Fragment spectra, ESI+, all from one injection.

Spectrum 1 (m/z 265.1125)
peaks = [(42.033,665,"C2H4N+"),(54.033,109,"C3H4N+"),(80.049,125,"C5H6N+"),(81.044,999,"C4H5N2+"),(95.059,32),(113.029,229),(122.071,600,"C6H8N3+"),(126.037,63,"C6H8NS+"),(144.048,207,"C6H10NOS+"),(196.967,21)]
Annotation: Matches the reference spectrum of Thiamine. Formula C12H17N4OS, ion [M]+, structure Cc1ncc(C[n+]2csc(CCO)c2C)c(N)n1. Observed at 21.9 min.

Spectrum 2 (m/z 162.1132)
peaks = [(43.018,12,"C2H3O+"),(57.034,6,"C3H5O+"),(60.081,117,"C3H10N+"),(85.028,25,"C4H5O2+"),(102.054,15,"C4H8NO2+"),(102.091,41,"C5H12NO+"),(103.038,133,"C4H7O3+"),(116.071,7,"C5H10NO2+"),(162.112,999,"C7H16NO3+ precursor")]
Annotation: Ion formula C7H16NO3+; adduct and structure open. Class: Organonitrogen compounds. Observed at 15.0 min.

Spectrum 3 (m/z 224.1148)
peaks = [(62.059,32,"C2H8NO+"),(74.059,80,"C3H8NO+"),(86.060,89,"C4H8NO+"),(128.070,22,"C6H10NO2+"),(158.080,48,"C7H12NO3+"),(165.054,32),(170.079,24),(188.092,266,"C8H14NO4+"),(206.102,999,"C8H16NO5+")]
Annotation: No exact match. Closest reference: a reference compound, O=CC(NCC(O)CO)C(O)C(O)C(O)CO ([M+H]+ 254.1234), shifted by -30.0106 (-CH2O). So [M+H]+ of C8H17NO6. The link is tentative. Observed at 15.8 min.

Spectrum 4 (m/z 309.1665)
peaks = [(81.033,152,"C5H5O+"),(82.065,96,"C5H8N+"),(84.080,696,"C5H10N+"),(110.060,198,"C6H8NO+"),(128.070,912,"C6H10NO2+"),(130.086,563,"C6H12NO2+"),(225.123,999,"C11H17N2O3+"),(255.133,88,"C12H19N2O4+"),(273.144,530,"C12H21N2O5+"),(309.165,108,"C12H25N2O7+ precursor")]
Annotation: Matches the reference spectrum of fructosyl-lysine. Formula C12H24N2O7, ion [M+H]+, structure NC(CCCCNCC(=O)C(O)C(O)C(O)CO)C(=O)O. Observed at 22.6 min.

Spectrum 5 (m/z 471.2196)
peaks = [(84.080,116),(128.071,363,"C6H10NO2+"),(147.112,98,"C6H15N2O2+"),(225.123,999,"C11H17N2O3+"),(255.134,170,"C12H19N2O4+"),(273.144,214,"C12H21N2O5+"),(309.165,99,"C12H25N2O7+"),(435.197,553,"C18H31N2O10+"),(453.207,230,"C18H33N2O11+"),(471.219,582,"C18H35N2O12+ precursor")]
Annotation: Ion formula C18H35N2O12+; adduct and structure open. Observed at 22.0 min.

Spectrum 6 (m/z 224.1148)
peaks = [(62.060,44,"C2H8NO+"),(74.060,75,"C3H8NO+"),(86.060,84,"C4H8NO+"),(128.070,36,"C6H10NO2+"),(140.070,27,"C7H10NO2+"),(158.081,64,"C7H12NO3+"),(170.081,27,"C8H12NO3+"),(188.092,320,"C8H14NO4+"),(206.102,999,"C8H16NO5+"),(224.116,194)]
Annotation: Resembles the [M+H]+ spectrum of a known compound (O=CC(NCC(O)CO)C(O)C(O)C(O)CO, m/z 254.1234); the precursor differs by -CH2O. So [M+H]+ of C8H17NO6. The link is tentative. Observed at 16.3 min.

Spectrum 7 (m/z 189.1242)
peaks = [(60.081,510,"C3H10N+"),(130.050,999,"C5H8NO3+"),(172.097,22),(189.123,192,"C8H17N2O3+ precursor")]
Annotation: Ion formula C8H17N2O3+; adduct and structure open. Observed at 13.2 min.
Ranked candidates for C8H16N2O3 [M+H]+: DIBOA tetrahexose, C[N+](C)(C)C(CCC(N)=O)C(=O)[O-] 23% | (3-carboxy-2-formamidopropyl)-trimethylazanium, C[N+](C)(C)CC(CC(=O)[O-])NC=O 4% | none of these 73%

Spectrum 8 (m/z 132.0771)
peaks = [(41.038,29),(43.028,165),(44.049,999,"C2H6N+"),(58.064,24),(68.049,183),(86.060,199),(87.055,31,"C3H7N2O+"),(90.055,176,"C3H8NO2+"),(132.076,25,"C4H10N3O2+ precursor")]
Annotation: C4H9N3O2, seen as [M+H]+. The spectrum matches Creatine, CN(CC(=O)O)C(=N)N (MSI level 2). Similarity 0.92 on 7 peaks. Observed at 16.4 min.

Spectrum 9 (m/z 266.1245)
peaks = [(41.038,393,"C3H5+"),(43.017,639,"C2H3O+"),(45.033,937,"C2H5O+"),(69.033,717,"C4H5O+"),(70.065,519,"C4H8N+"),(81.034,201,"C5H5O+"),(86.060,451,"C4H8NO+"),(87.044,999,"C4H7O2+"),(97.028,466,"C5H5O2+"),(98.060,876,"C5H8NO+")]
Annotation: Ion C10H20NO7+, likely [M+H]+ of C10H19NO7; structure open. Class: Carboxylic acids and derivatives. Observed at 16.8 min.
Ranked candidates for C10H19NO7 [M+H]+: O=C(O)CCCNCC1(O)OCC(O)C(O)C1O 18% | 1-[(3-carboxypropyl)amino]-1-deoxy-fructofuranose, O=C(O)CCCNCC1(O)OC(CO)C(O)C1O 17% | none of these 65%

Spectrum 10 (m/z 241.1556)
peaks = [(41.039,23),(56.048,30),(58.065,999,"C3H8N+"),(70.065,146,"C4H8N+"),(72.080,48,"C4H10N+"),(84.080,253,"C5H10N+"),(86.095,28),(98.097,25),(114.057,23),(196.097,23)]
Annotation: Ion formula C12H21N2O3+; adduct and structure open. Class: Carboxylic acids and derivatives. Observed at 14.2 min.
Ranked candidates: N,N-dimethyl-prolyl-proline, C[N+]1(C)CCCC1C(=O)N1CCCC1C(=O)O as [M]+ 30% | CN(C)CCC=CC(=O)N1CCCC1C(=O)O as [M+H]+ (in silico) 3% | none of these 67%

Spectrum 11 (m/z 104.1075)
peaks = [(42.033,105,"C2H4N+"),(43.017,29,"C2H3O+"),(43.041,102),(44.049,466,"C2H6N+"),(45.033,160,"C2H5O+"),(45.057,177),(58.065,999,"C3H8N+ dimethyliminium"),(60.080,69,"C3H10N+ protonated trimethylamine")]
Annotation: Choline, C5H14NO, [M]+, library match (level 2). SMILES C[N+](C)(C)CCO. Class: Organic nitrogen compounds > Organonitrogen compounds. Observed at 21.5 min.

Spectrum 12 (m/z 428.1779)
peaks = [(182.080,17),(230.102,22),(248.113,160,"C10H18NO6+"),(266.124,17),(392.154,39,"C16H26NO10+"),(410.166,617,"C16H28NO11+"),(411.169,14),(428.177,999,"C16H30NO12+ precursor")]
Annotation: Ion C16H30NO12+, likely [M+H]+ of C16H29NO12; structure open. Observed at 18.5 min.
Ranked candidates for C16H29NO12 [M+H]+: O=C(O)CCCNCC1(O)OCC(O)C(OC2OC(CO)C(O)C(O)C2O)C1O (in silico) 6% | O=C(O)CCCNCC1(O)OC(CO)C(OC2OC(CO)C(O)C(O)C2O)C1O (in silico) 4% | none of these 90%

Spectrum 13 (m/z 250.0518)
peaks = [(72.080,71,"C4H10N+"),(81.033,91,"C5H5O+"),(136.073,71),(144.077,57),(160.966,999,"C3H6KO3S+"),(176.105,101),(196.966,110),(204.172,78),(223.976,300),(250.051,379,"C7H17KNO4S+ precursor")]
Annotation: Ion formula C7H17KNO4S+; adduct and structure open. Another ion of the same compound would help confirm this. Observed at 20.1 min.

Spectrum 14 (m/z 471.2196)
peaks = [(61.028,198,"C2H5O2+"),(73.028,177,"C3H5O2+"),(81.033,232,"C5H5O+"),(82.065,194,"C5H8N+"),(84.080,999,"C5H10N+"),(96.044,187,"C5H6NO+"),(110.060,234,"C6H8NO+"),(128.070,884,"C6H10NO2+"),(130.086,421,"C6H12NO2+"),(225.123,568,"C11H17N2O3+")]
Annotation: Ion formula C18H35N2O12+; adduct and structure open. Observed at 22.5 min.

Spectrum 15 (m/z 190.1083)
peaks = [(42.033,29),(43.017,34),(44.049,36),(45.057,33),(57.033,79,"C3H5O+"),(58.065,999,"C3H8N+"),(59.072,271),(60.080,223,"C3H10N+"),(71.013,60,"C3H3O2+"),(85.028,82,"C4H5O2+")]
Annotation: Ion formula C8H16NO4+; adduct and structure open. Observed at 14.7 min.

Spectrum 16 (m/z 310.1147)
peaks = [(60.044,63,"C2H6NO+"),(167.034,161,"C8H7O4+"),(179.034,67,"C9H7O4+"),(197.044,131,"C9H9O5+"),(215.056,77),(232.081,80,"C9H14NO6+"),(256.082,142,"C11H14NO6+"),(274.092,999,"C11H16NO7+"),(292.103,324,"C11H18NO8+"),(310.114,63,"C11H20NO9+ precursor")]
Annotation: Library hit: N-acetylneuraminate; C11H19NO9; [M+H]+; C1(O)(C(=O)O)CC(O)C(NC(C)=O)C(C(O)C(O)CO)O1. Observed at 15.7 min.

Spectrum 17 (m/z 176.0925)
peaks = [(43.017,181,"C2H3O+"),(45.033,146,"C2H5O+"),(68.049,21),(69.033,32),(70.065,266,"C4H8N+"),(86.060,42,"C4H8NO+"),(87.044,662,"C4H7O2+"),(98.060,999,"C5H8NO+"),(116.070,236,"C5H10NO2+"),(118.086,53,"C5H12NO2+")]
Annotation: Ion formula C7H14NO4+; adduct and structure open. Class: Carboxylic acids and derivatives. Observed at 15.6 min.

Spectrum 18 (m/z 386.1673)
peaks = [(86.060,25),(188.091,59,"C8H14NO4+"),(206.102,453,"C8H16NO5+"),(290.123,21),(350.144,62,"C14H24NO9+"),(368.156,999,"C14H26NO10+"),(386.166,625,"C14H28NO11+ precursor")]
Annotation: Ion C14H28NO11+, likely [M+H]+ of C14H27NO11; structure open. Class: Organooxygen compounds. Observed at 17.7 min.
Ranked candidates for C14H27NO11 [M+H]+: NCCOC1C(O)OC(CO)C(OC2OC(CO)C(O)C(O)C2O)C1O 15% | OCCNC1OC(CO)C(OC2OC(CO)C(O)C(O)C2O)C(O)C1O 3% | none of these 82%

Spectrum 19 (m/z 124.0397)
peaks = [(53.038,109,"C4H5+"),(54.033,23),(78.034,687,"C5H4N+"),(79.039,42),(80.049,999,"C5H6N+"),(94.027,48),(106.029,127,"C6H4NO+"),(124.039,874,"C6H6NO2+ precursor")]
Annotation: Level 2: nicotinic acid | C6H5NO2 | [M+H]+ | O=C(O)c1cccnc1 Alternative with the same formula: Isonicotinic acid (O=C(O)c1ccncc1). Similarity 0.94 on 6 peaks. Observed at 15.3 min.

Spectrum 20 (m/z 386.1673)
peaks = [(86.060,25),(163.059,20),(170.082,24),(188.091,50,"C8H14NO4+"),(206.102,492,"C8H16NO5+"),(350.145,58,"C14H24NO9+"),(368.155,999,"C14H26NO10+"),(386.166,596,"C14H28NO11+ precursor")]
Annotation: Ion C14H28NO11+, likely [M+H]+ of C14H27NO11; structure open. Class: Organooxygen compounds. Observed at 17.2 min.
Ranked candidates for C14H27NO11 [M+H]+: NCCOC1C(O)OC(CO)C(OC2OC(CO)C(O)C(O)C2O)C1O 15% | OCCNC1OC(CO)C(OC2OC(CO)C(O)C(O)C2O)C(O)C1O 3% | none of these 82%

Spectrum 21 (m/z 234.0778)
peaks = [(112.074,162,"C4H11NNaO+"),(144.993,608,"C3H6NaO3S+"),(217.082,16),(234.077,999,"C7H17NNaO4S+ precursor")]
Annotation: Ion C7H17NNaO4S+, likely [M+Na]+ of C7H17NO4S; structure open. Class: Organic sulfonic acids and derivatives. Observed at 13.8 min.
Ranked candidates for C7H17NO4S [M+Na]+: C[N+](C)(CCO)CCCS(=O)(=O)[O-] 32% | none of these 68%

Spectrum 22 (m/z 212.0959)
peaks = [(41.038,114,"C3H5+"),(46.065,58,"C2H8N+"),(58.065,98,"C3H8N+"),(59.049,101,"C3H7O+"),(72.081,215,"C4H10N+"),(88.075,40,"C4H10NO+"),(90.091,370,"C4H12NO+"),(123.011,365,"C3H7O3S+"),(168.069,160,"C5H14NO3S+"),(212.095,999,"C7H18NO4S+ precursor")]
Annotation: Ion formula C7H18NO4S+; adduct and structure open. Class: Organic sulfonic acids and derivatives. Observed at 17.5 min.

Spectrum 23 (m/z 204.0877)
peaks = [(60.045,41,"C2H6NO+"),(84.044,142,"C4H6NO+"),(98.060,98,"C5H8NO+"),(126.054,711,"C6H8NO2+"),(138.055,999,"C7H8NO2+"),(141.065,35),(144.065,455,"C6H10NO3+"),(168.065,292,"C8H10NO3+"),(186.075,191,"C8H12NO4+"),(204.089,137)]
Annotation: C8H15NO6, seen as [M+H-H2O]+. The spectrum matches N-acetylglucosamine, C1(O)C(CO)OC(O)C(NC(C)=O)C1O (MSI level 2). Could also be N-Acetyl-D-Mannosamine (CC(=O)NC(C=O)C(O)C(O)C(O)CO). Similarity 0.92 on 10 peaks. Observed at 13.8 min.

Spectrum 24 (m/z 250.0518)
peaks = [(71.085,28),(90.091,49,"C4H12NO+"),(138.056,64),(151.061,48),(160.966,999,"C3H6KO3S+"),(180.102,55),(196.966,95),(203.128,26),(223.975,324),(250.050,393,"C7H17KNO4S+ precursor")]
Annotation: Ion formula C7H17KNO4S+; adduct and structure open. Another ion of the same compound would help confirm this. Observed at 19.6 min.

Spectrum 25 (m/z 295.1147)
peaks = [(57.033,481,"C3H5O+"),(69.033,707,"C4H5O+"),(82.029,637,"C4H4NO+"),(95.048,536,"C6H7O+"),(96.044,634,"C5H6NO+"),(97.028,999,"C5H5O2+"),(108.044,671,"C6H6NO+"),(122.060,526,"C7H8NO+"),(152.034,797,"C7H6NO3+"),(154.049,452,"C7H8NO3+")]
Annotation: Ion C10H19N2O8+, likely [M+H]+ of C10H18N2O8; structure open. Observed at 16.7 min.

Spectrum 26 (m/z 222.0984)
peaks = [(41.038,352,"C3H5+"),(43.018,686,"C2H3O+"),(53.038,557,"C4H5+"),(56.049,437,"C3H6N+"),(68.049,354,"C4H6N+"),(69.033,411,"C4H5O+"),(81.033,403,"C5H5O+"),(84.044,788,"C4H6NO+"),(96.044,999,"C5H6NO+"),(97.028,291,"C5H5O2+")]
Annotation: Ion C8H16NO6+, likely [M+H]+ of C8H15NO6; structure open. Class: Organooxygen compounds. Observed at 13.2 min.
Ranked candidates for C8H15NO6 [M+H]+: N-Acetyl-D-Mannosamine, CC(=O)NC(C=O)C(O)C(O)C(O)CO 19% | N-acetylglucosamine, CC(=O)NC1C(O)OC(CO)C(O)C1O 16% | none of these 65%

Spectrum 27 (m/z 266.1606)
peaks = [(43.017,43,"C2H3O+"),(45.033,201,"C2H5O+"),(57.034,69,"C3H5O+"),(60.081,340,"C3H10N+"),(61.028,87,"C2H5O2+"),(69.033,56,"C4H5O+"),(73.028,127,"C3H5O2+"),(85.028,62,"C4H5O2+"),(87.044,40,"C4H7O2+"),(104.107,999,"C5H14NO+")]
Annotation: Ion C11H24NO6+, likely [M]+ of C11H24NO6; structure open. Class: Organooxygen compounds. Observed at 22.8 min.
Ranked candidates for C11H24NO6 [M]+: C[N+](C)(C)CCOC1OC(CO)C(O)C(O)C1O 49% | C[N+](C)(C)CCOC1(CO)OC(CO)C(O)C1O (in silico) 5% | none of these 46%

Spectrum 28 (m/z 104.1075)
peaks = [(44.049,62,"C2H6N+"),(45.033,471,"C2H5O+"),(45.057,131),(58.065,261,"C3H8N+ dimethyliminium"),(59.073,99),(60.081,999,"C3H10N+ protonated trimethylamine"),(104.107,279,"C5H14NO+ precursor")]
Annotation: Choline, C5H14NO, [M]+, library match (level 2). SMILES C(O)C[N+](C)(C)C. Class: Organic nitrogen compounds > Organonitrogen compounds. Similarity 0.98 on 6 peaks. Observed at 22.3 min.

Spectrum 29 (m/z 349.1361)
peaks = [(60.055,111),(70.065,63,"C4H8N+"),(112.087,89,"C5H10N3+"),(116.071,98,"C5H10NO2+"),(175.119,999,"C6H15N4O2+"),(236.054,66,"C11H10NO5+"),(245.125,61,"C9H17N4O4+"),(260.065,40),(290.087,49,"C11H16NO8+"),(349.134,178,"C12H21N4O8+ precursor")]
Annotation: Ion C12H21N4O8+, likely [M+H]+ of C12H20N4O8; structure open. Class: Carboxylic acids and derivatives. Observed at 19.8 min.
Ranked candidates for C12H20N4O8 [M+H]+: N=C(N)NCCCC(NC(=O)C(O)(CC(=O)O)CC(=O)O)C(=O)O 17% | NC(N)=NCCCC(N)C(=O)OC(=O)CC(O)(CC(=O)O)C(=O)O 4% | N2-(2-Carboxymethyl-2-hydroxysuccinoyl)arginine, COC(=O)C(O)(CC(=O)O)C(=O)NC(CCCNC(=N)N)C(=O)O 3% | none of these 76%

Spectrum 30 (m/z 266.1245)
peaks = [(41.038,246,"C3H5+"),(43.017,747,"C2H3O+"),(45.033,679,"C2H5O+"),(69.033,761,"C4H5O+"),(70.065,879,"C4H8N+"),(86.060,342,"C4H8NO+"),(87.044,999,"C4H7O2+"),(97.028,273,"C5H5O2+"),(98.060,851,"C5H8NO+"),(128.070,166,"C6H10NO2+")]
Annotation: Ion C10H20NO7+, likely [M+H]+ of C10H19NO7; structure open. Class: Carboxylic acids and derivatives. Observed at 17.5 min.
Ranked candidates for C10H19NO7 [M+H]+: O=C(O)CCCNCC1(O)OCC(O)C(O)C1O 18% | 1-[(3-carboxypropyl)amino]-1-deoxy-fructofuranose, O=C(O)CCCNCC1(O)OC(CO)C(O)C1O 17% | none of these 65%

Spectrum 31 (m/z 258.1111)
peaks = [(60.081,63,"C3H10N+"),(86.096,214,"C5H12N+"),(104.107,999,"C5H14NO+"),(125.000,254,"C2H6O4P+"),(166.063,77,"C5H13NO3P+"),(184.073,202,"C5H15NO4P+"),(258.108,37,"C8H21NO6P+ precursor")]
Annotation: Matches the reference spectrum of Glycero-3-phosphocholine. Formula C8H20NO6P, ion [M+H]+, structure C[N+](C)(C)CCOP(=O)([O-])OCC(O)CO. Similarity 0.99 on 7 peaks. Observed at 16.2 min.

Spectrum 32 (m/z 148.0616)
peaks = [(41.038,108,"C3H5+"),(56.049,176,"C3H6N+"),(84.044,999,"C4H6NO+"),(85.028,29,"C4H5O2+"),(85.047,44),(102.055,53,"C4H8NO2+")]
Annotation: Level 2: glutamic acid | C5H9NO4 | [M+H]+ | NC(CCC(=O)O)C(=O)O. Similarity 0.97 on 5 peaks. Observed at 17.2 min.

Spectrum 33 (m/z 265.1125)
peaks = [(42.033,821,"C2H4N+"),(54.034,165,"C3H4N+"),(80.050,114,"C5H6N+"),(81.044,999,"C4H5N2+"),(104.107,27),(113.029,212),(122.071,857,"C6H8N3+"),(126.038,102,"C6H8NS+"),(144.047,306,"C6H10NOS+")]
Annotation: Putatively Thiamine (C12H17N4OS, [M]+): Cc1c(CCO)sc[n+]1Cc1cnc(C)nc1N. Observed at 22.4 min.

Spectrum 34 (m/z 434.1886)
peaks = [(45.033,131,"C2H5O+"),(57.033,272,"C3H5O+"),(61.028,816,"C2H5O2+"),(73.028,372,"C3H5O2+"),(75.044,205,"C3H7O2+"),(85.028,813,"C4H5O2+"),(91.039,999,"C3H7O3+"),(93.054,205,"C3H9O3+"),(97.028,308,"C5H5O2+"),(145.049,126,"C6H9O4+")]
Annotation: Ion C15H32NO13+, likely [M+NH4]+ of C15H28O13; structure open. Class: Glycerolipids. Observed at 18.1 min.

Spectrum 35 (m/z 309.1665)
peaks = [(59.060,19),(84.080,65),(128.070,91,"C6H10NO2+"),(130.086,27,"C6H12NO2+"),(147.112,40,"C6H15N2O2+"),(225.123,315,"C11H17N2O3+"),(255.133,42,"C12H19N2O4+"),(273.145,406,"C12H21N2O5+"),(291.155,232,"C12H23N2O6+"),(309.166,999,"C12H25N2O7+ precursor")]
Annotation: Formula C12H24N2O7, ion [M+H]+. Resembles fructosyl-lysine (NC(CCCCNCC(=O)C(O)C(O)C(O)CO)C(=O)O) but not peak for peak; possibly an isomer. Class: Organic acids and derivatives / Carboxylic acids and derivatives. Observed at 22.2 min.

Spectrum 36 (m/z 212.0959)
peaks = [(41.038,124,"C3H5+"),(46.065,53,"C2H8N+"),(58.065,101,"C3H8N+"),(59.049,96,"C3H7O+"),(72.080,230,"C4H10N+"),(88.076,42,"C4H10NO+"),(90.091,372,"C4H12NO+"),(123.011,354,"C3H7O3S+"),(168.069,175,"C5H14NO3S+"),(212.095,999,"C7H18NO4S+ precursor")]
Annotation: Ion formula C7H18NO4S+; adduct and structure open. Observed at 16.4 min.

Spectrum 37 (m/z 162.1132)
peaks = [(55.054,122,"C4H7+"),(72.044,53,"C3H6NO+"),(72.080,15),(73.064,116,"C4H9O+"),(84.079,102),(90.054,182,"C3H8NO2+"),(102.091,528,"C5H12NO+"),(116.070,34,"C5H10NO2+"),(144.101,19),(162.112,999,"C7H16NO3+ precursor")]
Annotation: Ion formula C7H16NO3+; adduct and structure open. Observed at 14.4 min.

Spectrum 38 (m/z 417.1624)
peaks = [(59.059,104),(61.028,228,"C2H5O2+"),(75.042,130),(85.029,470),(91.039,706,"C3H7O3+"),(93.054,999,"C3H9O3+"),(97.028,99,"C5H5O2+"),(127.039,309,"C6H7O3+"),(145.050,163,"C6H9O4+"),(163.060,671,"C6H11O5+")]
Annotation: Ion C15H29O13+, likely [M+H]+ of C15H28O13; structure open. Class: Glycerolipids. Observed at 18.3 min.

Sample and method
Organism or sample type: Mus musculus
Instrument: Agilent 6545 series quadrupole
Time: day 8
Strain: C57BL/6
Mouse group: B
Material: feces
Data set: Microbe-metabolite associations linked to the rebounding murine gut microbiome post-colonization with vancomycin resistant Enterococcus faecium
